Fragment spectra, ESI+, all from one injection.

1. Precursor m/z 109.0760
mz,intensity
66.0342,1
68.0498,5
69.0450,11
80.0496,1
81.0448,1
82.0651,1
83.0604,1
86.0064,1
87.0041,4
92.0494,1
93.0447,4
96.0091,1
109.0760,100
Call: Ion formula C6H9N2+; adduct and structure open. RT 11.8 min.
Annotated peaks: 109.0760: C6H9N2+ precursor; 93.0447: C5H5N2+ loss of CH4; 92.0494: C6H6N+ loss of NH3; 83.0604: C4H7N2+ loss of C2H2; 82.0651: C5H8N+ loss of HCN; 81.0448: C4H5N2+ loss of C2H4; 80.0496: C5H6N+ loss of CH3N; 69.0450: C3H5N2+ loss of C3H4; 68.0498: C4H6N+ loss of C2H3N; 66.0342: C4H4N+ loss of C2H5N

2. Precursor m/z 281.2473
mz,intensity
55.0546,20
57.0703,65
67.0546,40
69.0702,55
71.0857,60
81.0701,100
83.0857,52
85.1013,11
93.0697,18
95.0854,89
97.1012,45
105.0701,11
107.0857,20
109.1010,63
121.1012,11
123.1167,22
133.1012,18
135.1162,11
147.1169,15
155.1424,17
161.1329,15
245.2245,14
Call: 9,10-Dihydroxystearic acid, C18H36O4, [M+H-2H2O]+, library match (level 2). SMILES C(CCCC)CCCC(O)C(O)CCCCCCCC(=O)O Shorthand FA 18:0;O2. Branching and double-bond position are not determined by this spectrum. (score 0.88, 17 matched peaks). RT 8.5 min.
Annotated peaks: 147.1169: C11H15+; 133.1012: C10H13+; 123.1167: C9H15+; 109.1010: C8H13+; 105.0701: C8H9+; 97.1012: C7H13+; 95.0854: C7H11+; 93.0697: C7H9+; 85.1013: C6H13+; 83.0857: C6H11+; 81.0701: C6H9+; 71.0857: C5H11+; 69.0702: C5H9+; 67.0546: C5H7+; 57.0703: C4H9+; 55.0546: C4H7+

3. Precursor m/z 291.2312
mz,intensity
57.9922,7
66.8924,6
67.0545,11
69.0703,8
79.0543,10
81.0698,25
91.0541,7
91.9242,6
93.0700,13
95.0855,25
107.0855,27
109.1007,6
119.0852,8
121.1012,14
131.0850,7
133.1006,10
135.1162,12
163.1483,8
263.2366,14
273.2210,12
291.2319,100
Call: Ion formula C19H31O2+; adduct and structure open. RT 8.3 min.
Annotated peaks: 291.2319: C19H31O2+ precursor; 273.2210: C19H29O+ loss of H2O; 263.2366: C18H31O+ loss of CO; 163.1483: C12H19+; 135.1162: C10H15+; 133.1006: C10H13+; 131.0850: C10H11+; 121.1012: C9H13+; 119.0852: C9H11+; 109.1007: C8H13+; 107.0855: C8H11+; 95.0855: C7H11+; 93.0700: C7H9+; 91.0541: C7H7+; 81.0698: C6H9+; 79.0543: C6H7+; 69.0703: C5H9+; 67.0545: C5H7+

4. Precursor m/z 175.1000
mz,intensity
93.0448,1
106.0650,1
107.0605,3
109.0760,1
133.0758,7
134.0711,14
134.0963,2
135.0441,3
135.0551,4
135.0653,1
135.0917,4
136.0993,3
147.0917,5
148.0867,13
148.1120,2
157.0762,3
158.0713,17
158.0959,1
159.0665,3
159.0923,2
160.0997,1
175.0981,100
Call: Ion formula C9H11N4+; adduct and structure open. RT 11.8 min.
Annotated peaks: 175.0981: C9H11N4+ precursor; 159.0665: C8H7N4+ loss of CH4; 158.0713: C9H8N3+ loss of NH3; 148.0867: C8H10N3+ loss of HCN; 135.0917: C8H11N2+ loss of CN2; 134.0711: C7H8N3+ loss of C2H3N; 133.0758: C8H9N2+ loss of CH2N2; 109.0760: C6H9N2+ loss of C3H2N2; 107.0605: C6H7N2+ loss of C3H4N2; 106.0650: C7H8N+ loss of C2H3N3; 93.0448: C5H5N2+ loss of C4H6N2

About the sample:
Sample origin: Homo sapiens
Acquired on: Q Exactive
Extract: methanol-water (4:1)
Material: blood plasma
Clinical group: sleep deprivation
Sampling clock time: 23:15
Method: C18 positive mode Q Exactive
Time: Visit1
Data set: ONR Primary - Human-Plasma
